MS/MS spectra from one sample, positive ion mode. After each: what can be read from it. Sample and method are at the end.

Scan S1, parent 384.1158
+++, 30-100% at m/z 252.072 [C9H10N5O4+ (piece *n1cnc2c(NC(CC(=O)O)C(=O)O)ncnc21)], 384.116 [C14H18N5O8+ precursor].
++, 5-30% at m/z 162.078 [C7H8N5+], 253.076, 136.060 [C4H10NO4+], 234.061, 192.054, 188.060.
+, 0-5% at m/z 206.069, 189.060, 152.053, 323.380, 115.038, 349.848.
Annotation: S-N6-succinyladenosine, C14H17N5O8, [M+H]+, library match (level 2). SMILES OC(=O)C(CC(=O)O)Nc1ncnc2c1ncn2C1OC(CO)C(O)C1O. Compound class: Nucleosides, nucleotides, and analogues / Purine nucleosides. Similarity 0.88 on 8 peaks. RT 88 s.

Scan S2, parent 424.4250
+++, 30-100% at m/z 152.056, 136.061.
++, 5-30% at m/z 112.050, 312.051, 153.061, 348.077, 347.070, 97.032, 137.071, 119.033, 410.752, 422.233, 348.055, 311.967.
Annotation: Not annotated. RT 90 s.

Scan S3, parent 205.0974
+++, 30-100% at m/z 188.070 [C11H10NO2+], 205.098 [C11H13N2O2+ precursor].
++, 5-30% at m/z 146.059 [C9H8NO+], 189.075, 144.080 [C10H10N+], 118.066 [C8H8N+].
+, 0-5% at m/z 159.091 [C10H11N2+], 170.060 [C11H8NO+], 132.081 [C9H10N+].
Annotation: [M+H]+, C11H12N2O2, NC(Cc1c[nH]c2ccccc12)C(=O)O, Tryptophan [level 2] Could also be O=C(O)CNCc1c[nH]c2ccccc12. Belongs to Organoheterocyclic compounds > Indoles and derivatives. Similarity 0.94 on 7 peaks. RT 93 s.

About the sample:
Species: Mus musculus
Acquired on: maXis
Run details: material: fetal intestine
Project: CalTech murine model autism study
Repository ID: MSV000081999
